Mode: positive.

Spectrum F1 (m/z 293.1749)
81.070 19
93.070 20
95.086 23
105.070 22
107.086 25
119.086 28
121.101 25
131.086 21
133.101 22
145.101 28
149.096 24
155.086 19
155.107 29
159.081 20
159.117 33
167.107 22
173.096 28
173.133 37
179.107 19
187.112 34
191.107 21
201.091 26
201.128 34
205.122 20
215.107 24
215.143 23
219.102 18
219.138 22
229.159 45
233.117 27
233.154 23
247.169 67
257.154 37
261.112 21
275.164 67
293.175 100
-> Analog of Damsin (C=C1C(=O)OC2C1CCC(C)C1CCC(=O)C12C); mass difference +44.0262, +C2H4O. That gives C17H24O4 ([M+H]+). The scaffold is a hypothesis. Retention time: 7.7 min.
Assigned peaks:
- 293.175: C17H25O4+ precursor
- 275.164: C17H23O3+ (loss of H2O)
- 257.154: C17H21O2+ (loss of 2 H2O)
- 247.169: C16H23O2+ (loss of CH2O2)
- 233.154: C15H21O2+ (loss of C2H4O2)
- 233.117: C14H17O3+ (loss of C3H8O)
- 229.159: C16H21O+ (loss of CH2O2 + H2O)
- 219.138: C14H19O2+ (loss of C3H6O2)
- 219.102: C13H15O3+ (loss of C4H10O)
- 215.143: C15H19O+ (loss of C2H6O3)
- 215.107: C14H15O2+ (loss of C3H10O2)
- 205.122: C13H17O2+ (loss of C4H8O2)
- 201.128: C14H17O+ (loss of C3H8O3)
- 191.107: C12H15O2+ (loss of C5H10O2)
- 187.112: C13H15O+ (loss of C4H10O3)
- 179.107: C11H15O2+ (loss of C6H10O2)
- 173.096: C12H13O+ (loss of C5H12O3)
- 167.107: C10H15O2+ (loss of C7H10O2)
- 159.117: C12H15+ (loss of C5H10O4)
- 149.096: C10H13O+ (loss of C7H12O3)
- 145.101: C11H13+ (loss of C6H12O4)
- 131.086: C10H11+ (loss of C7H14O4)
- 121.101: C9H13+ (loss of C8H12O4)
- 119.086: C9H11+ (loss of C8H14O4)
- 107.086: C8H11+ (loss of C9H14O4)
- 105.070: C8H9+ (loss of C9H16O4)
- 95.086: C7H11+ (loss of C10H14O4)
- 93.070: C7H9+
- 81.070: C6H9+

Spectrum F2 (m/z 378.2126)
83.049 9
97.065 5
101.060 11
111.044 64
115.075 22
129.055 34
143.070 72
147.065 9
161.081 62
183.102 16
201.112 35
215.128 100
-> Ion C17H32NO8+, likely [M+NH4]+ of C17H28O8; structure open. Class: Carboxylic acids and derivatives. Confidence 1.00. Retention time: 7.9 min.
Possible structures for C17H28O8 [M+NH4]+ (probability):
- COC(=O)CCCCC(=O)OCCCCOC(=O)CCCCC(=O)O (in silico): 7%
- O=C(O)CCCCCC(=O)OCCCCOC(=O)CCCCC(=O)O (in silico): 4%
- something else: 89%
Assigned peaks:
- 215.128: C11H19O4+ (loss of C6H13NO4)
- 201.112: C10H17O4+ (loss of C7H15NO4)
- 183.102: C10H15O3+ (loss of C7H17NO5)
- 161.081: C7H13O4+
- 147.065: C6H11O4+
- 143.070: C7H11O3+
- 129.055: C6H9O3+
- 115.075: C6H11O2+
- 111.044: C6H7O2+
- 101.060: C5H9O2+
- 97.065: C6H9O+
- 83.049: C5H7O+

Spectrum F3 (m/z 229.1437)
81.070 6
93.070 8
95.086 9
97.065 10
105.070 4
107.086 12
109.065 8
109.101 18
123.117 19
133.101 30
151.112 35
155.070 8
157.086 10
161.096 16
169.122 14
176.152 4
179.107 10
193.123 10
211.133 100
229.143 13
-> Level 3: related to the [M+H]+ ion of 3-Butylidene-6,7-dihydroxy-4,5,6,7-tetrahydro-2-benzofuran-1(3H)-one, CCC=Cc1oc(O)c2c1CCC(O)C2O, with +H4 (+4.0313 Da). So [M+H]+ of C12H20O4. Treat the relationship as a lead only. Retention time: 7.9 min.
Assigned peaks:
- 229.143: C12H21O4+ precursor
- 211.133: C12H19O3+ (loss of H2O)
- 193.123: C12H17O2+ (loss of 2 H2O)
- 179.107: C11H15O2+ (loss of CH6O2)
- 169.122: C10H17O2+ (loss of C2H4O2)
- 161.096: C11H13O+ (loss of CH8O3)
- 151.112: C10H15O+ (loss of C2H6O3)
- 123.117: C9H15+ (loss of C3H6O4)
- 109.101: C8H13+ (loss of C4H8O4)
- 109.065: C7H9O+ (loss of C5H12O3)
- 107.086: C8H11+ (loss of C4H10O4)
- 105.070: C8H9+ (loss of C4H12O4)
- 95.086: C7H11+ (loss of C5H10O4)
- 93.070: C7H9+ (loss of C5H12O4)
- 81.070: C6H9+ (loss of C6H12O4)

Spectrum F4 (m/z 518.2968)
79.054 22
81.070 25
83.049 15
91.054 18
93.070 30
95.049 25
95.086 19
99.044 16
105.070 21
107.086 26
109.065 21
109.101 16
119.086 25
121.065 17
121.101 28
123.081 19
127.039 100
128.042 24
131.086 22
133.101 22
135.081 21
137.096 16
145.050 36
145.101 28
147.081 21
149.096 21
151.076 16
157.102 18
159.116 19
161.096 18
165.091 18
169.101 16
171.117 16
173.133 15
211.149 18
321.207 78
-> Ion C25H44NO10+, likely [M+NH4]+ of C25H40O10; structure open. Confidence 0.95. Retention time: 8.0 min.
Assigned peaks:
- 321.207: C19H29O4+ (loss of C6H15NO6)
- 211.149: C16H19+
- 173.133: C13H17+
- 171.117: C13H15+
- 169.101: C13H13+
- 165.091: C10H13O2+
- 161.096: C11H13O+
- 159.116: C12H15+
- 157.102: C12H13+
- 151.076: C9H11O2+
- 149.096: C10H13O+
- 147.081: C10H11O+
- 145.101: C11H13+
- 145.050: C6H9O4+
- 137.096: C9H13O+
- 135.081: C9H11O+
- 131.086: C10H11+
- 127.039: C6H7O3+
- 123.081: C8H11O+
- 121.101: C9H13+
- 121.065: C8H9O+
- 119.086: C9H11+
- 109.101: C8H13+
- 109.065: C7H9O+
- 107.086: C8H11+
- 105.070: C8H9+
- 99.044: C5H7O2+
- 95.086: C7H11+
- 95.049: C6H7O+
- 93.070: C7H9+
- 91.054: C7H7+
- 83.049: C5H7O+
- 81.070: C6H9+
- 79.054: C6H7+

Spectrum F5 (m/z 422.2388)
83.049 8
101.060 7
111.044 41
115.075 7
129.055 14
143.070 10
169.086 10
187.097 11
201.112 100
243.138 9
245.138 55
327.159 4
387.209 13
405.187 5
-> Ion C19H36NO9+, likely [M+NH4]+ of C19H32O9; structure open. Confidence 0.95. Retention time: 8.0 min.
Assigned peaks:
- 245.138: C12H21O5+ (loss of C7H15NO4)
- 243.138: C16H19O2+ (loss of C3H17NO7)
- 201.112: C10H17O4+
- 187.097: C9H15O4+
- 169.086: C9H13O3+
- 143.070: C7H11O3+
- 129.055: C6H9O3+
- 115.075: C6H11O2+
- 111.044: C6H7O2+
- 101.060: C5H9O2+
- 83.049: C5H7O+

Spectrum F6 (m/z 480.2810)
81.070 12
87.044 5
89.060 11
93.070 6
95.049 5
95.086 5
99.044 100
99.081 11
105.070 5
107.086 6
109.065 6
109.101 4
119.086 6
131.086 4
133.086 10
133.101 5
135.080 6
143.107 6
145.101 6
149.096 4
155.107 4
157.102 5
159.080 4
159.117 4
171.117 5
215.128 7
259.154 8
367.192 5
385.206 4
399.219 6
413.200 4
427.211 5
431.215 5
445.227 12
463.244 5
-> Ion C22H42NO10+, likely [M+NH4]+ of C22H38O10; structure open. Confidence 0.94. Retention time: 8.1 min.
Assigned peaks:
- 259.154: C13H23O5+
- 215.128: C11H19O4+
- 171.117: C13H15+
- 159.117: C12H15+
- 159.080: C11H11O+
- 157.102: C12H13+
- 155.107: C9H15O2+
- 149.096: C10H13O+
- 145.101: C11H13+
- 143.107: C8H15O2+
- 135.080: C9H11O+
- 131.086: C10H11+
- 119.086: C9H11+
- 109.101: C8H13+
- 109.065: C7H9O+
- 107.086: C8H11+
- 105.070: C8H9+
- 99.081: C6H11O+
- 99.044: C5H7O2+
- 95.086: C7H11+
- 95.049: C6H7O+
- 93.070: C7H9+
- 89.060: C4H9O2+
- 87.044: C4H7O2+
- 81.070: C6H9+

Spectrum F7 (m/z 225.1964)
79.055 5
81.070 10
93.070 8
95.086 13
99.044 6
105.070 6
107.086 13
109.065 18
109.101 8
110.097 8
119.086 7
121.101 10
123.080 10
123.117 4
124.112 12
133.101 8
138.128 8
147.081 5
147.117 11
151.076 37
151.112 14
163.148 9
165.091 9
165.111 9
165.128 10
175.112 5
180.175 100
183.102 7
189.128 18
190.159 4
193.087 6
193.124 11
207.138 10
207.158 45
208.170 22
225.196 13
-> Composition C13H25N2O+; not identified further. Confidence 0.98. Retention time: 8.1 min.
Assigned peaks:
- 225.196: C13H25N2O+ precursor
- 208.170: C13H22NO+ (loss of NH3)
- 190.159: C13H20N+ (loss of H2O + NH3)
- 180.175: C12H22N+ (loss of CH3NO)
- 165.128: C11H17O+ (loss of C2H8N2)
- 163.148: C12H19+ (loss of CH6N2O)
- 151.112: C10H15O+ (loss of C3H10N2)
- 147.117: C11H15+ (loss of C2H10N2O)
- 138.128: C9H16N+ (loss of C4H9NO)
- 124.112: C8H14N+ (loss of C5H11NO)
- 123.117: C9H15+ (loss of C4H10N2O)
- 123.080: C8H11O+ (loss of C5H14N2)
- 121.101: C9H13+ (loss of C4H12N2O)
- 119.086: C9H11+ (loss of C4H14N2O)
- 110.097: C7H12N+ (loss of C6H13NO)
- 109.101: C8H13+ (loss of C5H12N2O)
- 109.065: C7H9O+ (loss of C6H16N2)
- 107.086: C8H11+ (loss of C5H14N2O)
- 105.070: C8H9+ (loss of C5H16N2O)
- 95.086: C7H11+ (loss of C6H14N2O)
- 93.070: C7H9+ (loss of C6H16N2O)
- 81.070: C6H9+ (loss of C7H16N2O)
- 79.055: C6H7+ (loss of C7H18N2O)

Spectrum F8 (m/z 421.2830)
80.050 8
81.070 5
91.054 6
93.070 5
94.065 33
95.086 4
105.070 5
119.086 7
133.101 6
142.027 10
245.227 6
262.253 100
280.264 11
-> Ion C20H42N2O5P+, likely [M+H]+ of C20H41N2O5P; structure open. Class: Organic phosphoric acids and derivatives. Confidence 0.98. Retention time: 8.1 min.
Possible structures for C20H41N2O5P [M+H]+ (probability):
- CCCCCCCCCC=CCCC=CC(O)C(N)COP(=O)(O)OCCN (in silico): 16%
- something else: 84%
Assigned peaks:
- 280.264: C18H34NO+ (loss of C2H8NO4P)
- 262.253: C18H32N+ (loss of C2H10NO5P)
- 245.227: C18H29+ (loss of C2H13N2O5P)
- 142.027: C2H9NO4P+
- 119.086: C9H11+
- 105.070: C8H9+
- 95.086: C7H11+
- 94.065: C6H8N+
- 93.070: C7H9+
- 91.054: C7H7+
- 81.070: C6H9+
- 80.050: C5H6N+

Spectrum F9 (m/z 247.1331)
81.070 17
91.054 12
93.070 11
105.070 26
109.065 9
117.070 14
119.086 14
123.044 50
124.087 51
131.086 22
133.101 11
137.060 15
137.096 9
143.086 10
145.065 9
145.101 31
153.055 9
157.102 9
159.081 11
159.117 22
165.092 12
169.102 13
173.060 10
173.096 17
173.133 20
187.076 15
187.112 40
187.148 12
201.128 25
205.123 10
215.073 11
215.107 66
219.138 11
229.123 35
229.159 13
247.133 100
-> Composition C15H19O3+; not identified further. Confidence 1.00. Retention time: 8.2 min.
Assigned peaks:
- 247.133: C15H19O3+ precursor
- 229.123: C15H17O2+ (loss of H2O)
- 219.138: C14H19O2+ (loss of CO)
- 215.107: C14H15O2+ (loss of CH4O)
- 205.123: C13H17O2+ (loss of C2H2O)
- 201.128: C14H17O+ (loss of CH2O2)
- 187.112: C13H15O+ (loss of C2H4O2)
- 187.076: C12H11O2+ (loss of C3H8O)
- 173.133: C13H17+ (loss of C2H2O3)
- 173.096: C12H13O+ (loss of C3H6O2)
- 173.060: C11H9O2+ (loss of C4H10O)
- 169.102: C13H13+ (loss of C2H6O3)
- 165.092: C10H13O2+ (loss of C5H6O)
- 159.117: C12H15+ (loss of C3H4O3)
- 159.081: C11H11O+ (loss of C4H8O2)
- 157.102: C12H13+ (loss of C3H6O3)
- 153.055: C8H9O3+ (loss of C7H10)
- 145.101: C11H13+ (loss of C4H6O3)
- 145.065: C10H9O+ (loss of C5H10O2)
- 143.086: C11H11+ (loss of C4H8O3)
- 137.096: C9H13O+ (loss of C6H6O2)
- 137.060: C8H9O2+ (loss of C7H10O)
- 131.086: C10H11+ (loss of C5H8O3)
- 123.044: C7H7O2+ (loss of C8H12O)
- 119.086: C9H11+ (loss of C6H8O3)
- 117.070: C9H9+ (loss of C6H10O3)
- 109.065: C7H9O+ (loss of C8H10O2)
- 105.070: C8H9+ (loss of C7H10O3)
- 93.070: C7H9+ (loss of C8H10O3)
- 91.054: C7H7+ (loss of C8H12O3)
- 81.070: C6H9+ (loss of C9H10O3)

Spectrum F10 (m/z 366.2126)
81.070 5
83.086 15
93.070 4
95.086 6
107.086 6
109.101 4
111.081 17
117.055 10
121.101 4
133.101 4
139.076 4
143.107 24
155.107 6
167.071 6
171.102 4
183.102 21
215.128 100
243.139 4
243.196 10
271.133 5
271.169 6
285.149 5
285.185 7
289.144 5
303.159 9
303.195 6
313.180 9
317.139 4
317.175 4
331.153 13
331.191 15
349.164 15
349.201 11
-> Ion C16H32NO8+, likely [M+NH4]+ of C16H28O8; structure open. Confidence 0.91. Retention time: 8.2 min.
Assigned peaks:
- 243.196: C14H27O3+ (loss of C2H5NO5)
- 215.128: C11H19O4+ (loss of C5H13NO4)
- 183.102: C10H15O3+ (loss of C6H17NO5)
- 171.102: C9H15O3+ (loss of C7H17NO5)
- 167.071: C9H11O3+ (loss of C7H21NO5)
- 155.107: C9H15O2+
- 143.107: C8H15O2+
- 139.076: C8H11O2+
- 121.101: C9H13+
- 117.055: C5H9O3+
- 111.081: C7H11O+
- 109.101: C8H13+
- 107.086: C8H11+
- 95.086: C7H11+
- 93.070: C7H9+
- 83.086: C6H11+
- 81.070: C6H9+

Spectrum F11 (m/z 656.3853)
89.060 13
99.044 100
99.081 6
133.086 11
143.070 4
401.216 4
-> Ion C30H58NO14+, likely [M+NH4]+ of C30H54O14; structure open. Class: Carboxylic acids and derivatives. Confidence 0.99. Retention time: 8.2 min.
Assigned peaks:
- 143.070: C7H11O3+
- 99.081: C6H11O+
- 99.044: C5H7O2+
- 89.060: C4H9O2+

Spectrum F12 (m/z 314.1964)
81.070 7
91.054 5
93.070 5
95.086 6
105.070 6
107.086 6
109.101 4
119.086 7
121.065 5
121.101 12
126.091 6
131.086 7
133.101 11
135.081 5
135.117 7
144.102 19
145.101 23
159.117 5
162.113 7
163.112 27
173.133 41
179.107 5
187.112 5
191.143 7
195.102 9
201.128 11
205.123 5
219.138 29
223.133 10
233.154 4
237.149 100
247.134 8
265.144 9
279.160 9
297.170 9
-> Composition C16H28NO5+; not identified further. Confidence 1.00. Retention time: 8.3 min.
Assigned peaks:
- 297.170: C16H25O5+ (loss of NH3)
- 279.160: C16H23O4+ (loss of H2O + NH3)
- 265.144: C15H21O4+ (loss of CH7NO)
- 247.134: C15H19O3+ (loss of CH9NO2)
- 237.149: C14H21O3+ (loss of C2H7NO2)
- 233.154: C15H21O2+ (loss of CH7NO3)
- 223.133: C13H19O3+ (loss of C3H9NO2)
- 219.138: C14H19O2+ (loss of C2H9NO3)
- 205.123: C13H17O2+ (loss of C3H11NO3)
- 201.128: C14H17O+ (loss of C2H11NO4)
- 195.102: C11H15O3+ (loss of C5H13NO2)
- 191.143: C13H19O+ (loss of C3H9NO4)
- 187.112: C13H15O+ (loss of C3H13NO4)
- 179.107: C11H15O2+ (loss of C5H13NO3)
- 173.133: C13H17+ (loss of C3H11NO5)
- 163.112: C11H15O+ (loss of C5H13NO4)
- 162.113: C7H16NO3+ (loss of C9H12O2)
- 159.117: C12H15+ (loss of C4H13NO5)
- 145.101: C11H13+ (loss of C5H15NO5)
- 135.117: C10H15+ (loss of C6H13NO5)
- 135.081: C9H11O+ (loss of C7H17NO4)
- 131.086: C10H11+ (loss of C6H17NO5)
- 121.101: C9H13+ (loss of C7H15NO5)
- 121.065: C8H9O+ (loss of C8H19NO4)
- 119.086: C9H11+ (loss of C7H17NO5)
- 109.101: C8H13+
- 107.086: C8H11+
- 105.070: C8H9+
- 95.086: C7H11+
- 93.070: C7H9+
- 91.054: C7H7+
- 81.070: C6H9+

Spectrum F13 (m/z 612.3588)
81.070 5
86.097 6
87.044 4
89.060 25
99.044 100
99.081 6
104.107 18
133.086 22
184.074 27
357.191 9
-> Ion C28H54NO13+, likely [M+NH4]+ of C28H50O13; structure open. Confidence 0.96. Retention time: 8.3 min.
Assigned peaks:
- 184.074: C9H12O4+•
- 99.081: C6H11O+
- 99.044: C5H7O2+
- 89.060: C4H9O2+
- 87.044: C4H7O2+
- 81.070: C6H9+

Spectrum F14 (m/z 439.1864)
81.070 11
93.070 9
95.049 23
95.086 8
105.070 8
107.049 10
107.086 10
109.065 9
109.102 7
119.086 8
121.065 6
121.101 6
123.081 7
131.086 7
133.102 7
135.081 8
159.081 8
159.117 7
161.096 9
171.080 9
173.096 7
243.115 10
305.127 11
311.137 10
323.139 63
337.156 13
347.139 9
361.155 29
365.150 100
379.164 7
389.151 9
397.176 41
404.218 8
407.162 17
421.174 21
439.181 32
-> Ion C24H27N2O6+, likely [M+H]+ of C24H26N2O6; structure open. Confidence 0.90. Retention time: 8.3 min.
Assigned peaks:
- 397.176: C22H25N2O5+ (loss of C2H2O)
- 389.151: C23H21N2O4+ (loss of CH6O2)
- 379.164: C22H23N2O4+ (loss of C2H4O2)
- 365.150: C21H21N2O4+ (loss of C3H6O2)
- 361.155: C22H21N2O3+ (loss of C2H6O3)
- 347.139: C21H19N2O3+ (loss of C3H8O3)
- 323.139: C19H19N2O3+ (loss of C5H8O3)
- 173.096: C12H13O+
- 171.080: C12H11O+
- 161.096: C11H13O+
- 159.117: C12H15+
- 159.081: C11H11O+
- 135.081: C9H11O+
- 131.086: C10H11+
- 123.081: C8H11O+
- 121.101: C9H13+
- 121.065: C8H9O+
- 119.086: C9H11+
- 109.102: C8H13+
- 109.065: C7H9O+
- 107.086: C8H11+
- 107.049: C7H7O+
- 105.070: C8H9+
- 95.086: C7H11+
- 95.049: C6H7O+
- 93.070: C7H9+
- 81.070: C6H9+

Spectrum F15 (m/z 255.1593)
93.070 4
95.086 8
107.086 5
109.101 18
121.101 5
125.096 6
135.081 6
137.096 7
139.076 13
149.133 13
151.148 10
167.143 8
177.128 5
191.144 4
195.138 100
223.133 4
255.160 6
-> Ion C14H23O4+, likely [M+H]+ of C14H22O4; structure open. Confidence 0.89. Retention time: 8.4 min.
Assigned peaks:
- 255.160: C14H23O4+ precursor
- 223.133: C13H19O3+ (loss of CH4O)
- 195.138: C12H19O2+ (loss of C2H4O2)
- 191.144: C13H19O+ (loss of CH2O2 + H2O)
- 177.128: C12H17O+ (loss of C2H6O3)
- 167.143: C11H19O+ (loss of C3H4O3)
- 151.148: C11H19+ (loss of C3H4O4)
- 149.133: C11H17+ (loss of C3H6O4)
- 139.076: C8H11O2+ (loss of C6H12O2)
- 137.096: C9H13O+ (loss of C5H10O3)
- 135.081: C9H11O+ (loss of C5H12O3)
- 125.096: C8H13O+ (loss of C6H10O3)
- 121.101: C9H13+ (loss of C5H10O4)
- 109.101: C8H13+ (loss of C6H10O4)
- 107.086: C8H11+ (loss of C6H12O4)
- 95.086: C7H11+ (loss of C7H12O4)
- 93.070: C7H9+ (loss of C7H14O4)

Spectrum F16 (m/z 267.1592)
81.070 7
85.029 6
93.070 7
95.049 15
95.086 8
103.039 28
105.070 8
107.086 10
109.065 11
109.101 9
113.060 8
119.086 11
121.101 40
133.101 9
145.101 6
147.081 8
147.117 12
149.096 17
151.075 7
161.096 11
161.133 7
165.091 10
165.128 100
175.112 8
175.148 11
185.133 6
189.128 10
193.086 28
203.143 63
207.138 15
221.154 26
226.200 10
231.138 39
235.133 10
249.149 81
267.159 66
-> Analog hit: parthenolide | C=C1C(=O)OC2C1CCC(C)=CCCC1(C)OC21 | [M+H]+ | delta +18.0106 | +H2O. Ion formula C15H23O4+. The formula is firmer than the structure. Retention time: 8.4 min.
Assigned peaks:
- 267.159: C15H23O4+ precursor
- 249.149: C15H21O3+ (loss of H2O)
- 231.138: C15H19O2+ (loss of 2 H2O)
- 221.154: C14H21O2+ (loss of CH2O2)
- 207.138: C13H19O2+ (loss of C2H4O2)
- 203.143: C14H19O+ (loss of CH2O2 + H2O)
- 193.086: C11H13O3+ (loss of C4H10O)
- 189.128: C13H17O+ (loss of C2H6O3)
- 185.133: C14H17+ (loss of CH6O4)
- 175.148: C13H19+ (loss of C2H4O4)
- 175.112: C12H15O+ (loss of C3H8O3)
- 165.128: C11H17O+ (loss of C4H6O3)
- 165.091: C10H13O2+ (loss of C5H10O2)
- 161.133: C12H17+ (loss of C3H6O4)
- 161.096: C11H13O+ (loss of C4H10O3)
- 151.075: C9H11O2+ (loss of C6H12O2)
- 149.096: C10H13O+ (loss of C5H10O3)
- 147.117: C11H15+ (loss of C4H8O4)
- 147.081: C10H11O+ (loss of C5H12O3)
- 145.101: C11H13+ (loss of C4H10O4)
- 121.101: C9H13+ (loss of C6H10O4)
- 119.086: C9H11+ (loss of C6H12O4)
- 109.101: C8H13+ (loss of C7H10O4)
- 109.065: C7H9O+ (loss of C8H14O3)
- 107.086: C8H11+ (loss of C7H12O4)
- 105.070: C8H9+ (loss of C7H14O4)
- 95.086: C7H11+ (loss of C8H12O4)
- 93.070: C7H9+ (loss of C8H14O4)
- 81.070: C6H9+ (loss of C9H14O4)

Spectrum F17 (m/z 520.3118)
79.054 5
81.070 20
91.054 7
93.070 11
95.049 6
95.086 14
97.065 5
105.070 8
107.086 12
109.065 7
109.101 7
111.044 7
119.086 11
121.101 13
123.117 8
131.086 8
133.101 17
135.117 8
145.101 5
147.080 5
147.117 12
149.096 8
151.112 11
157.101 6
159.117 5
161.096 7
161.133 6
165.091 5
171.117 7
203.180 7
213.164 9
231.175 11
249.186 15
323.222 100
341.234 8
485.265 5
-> Ion C25H46NO10+, likely [M+NH4]+ of C25H42O10; structure open. Confidence 0.99. Retention time: 8.5 min.
Assigned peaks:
- 323.222: C19H31O4+ (loss of C6H15NO6)
- 249.186: C16H25O2+
- 231.175: C16H23O+
- 213.164: C16H21+
- 203.180: C15H23+
- 171.117: C13H15+
- 165.091: C10H13O2+
- 161.133: C12H17+
- 161.096: C11H13O+
- 159.117: C12H15+
- 157.101: C12H13+
- 151.112: C10H15O+
- 149.096: C10H13O+
- 147.117: C11H15+
- 147.080: C10H11O+
- 145.101: C11H13+
- 135.117: C10H15+
- 131.086: C10H11+
- 123.117: C9H15+
- 121.101: C9H13+
- 119.086: C9H11+
- 111.044: C6H7O2+
- 109.101: C8H13+
- 109.065: C7H9O+
- 107.086: C8H11+
- 105.070: C8H9+
- 97.065: C6H9O+
- 95.086: C7H11+
- 95.049: C6H7O+
- 93.070: C7H9+
- 91.054: C7H7+
- 81.070: C6H9+
- 79.054: C6H7+

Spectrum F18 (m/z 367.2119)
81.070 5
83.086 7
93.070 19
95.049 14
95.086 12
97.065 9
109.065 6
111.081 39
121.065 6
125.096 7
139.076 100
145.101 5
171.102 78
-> Composition C20H31O6+; not identified further. Confidence 1.00. Retention time: 8.6 min.
Assigned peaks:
- 171.102: C9H15O3+ (loss of C11H16O3)
- 145.101: C11H13+
- 139.076: C8H11O2+
- 125.096: C8H13O+
- 121.065: C8H9O+
- 111.081: C7H11O+
- 109.065: C7H9O+
- 97.065: C6H9O+
- 95.086: C7H11+
- 95.049: C6H7O+
- 93.070: C7H9+
- 83.086: C6H11+
- 81.070: C6H9+

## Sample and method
Source given for the study: Ocean Environmental Samples
Mass spectrometer: Q Exactive
Method: Q Exactive
Data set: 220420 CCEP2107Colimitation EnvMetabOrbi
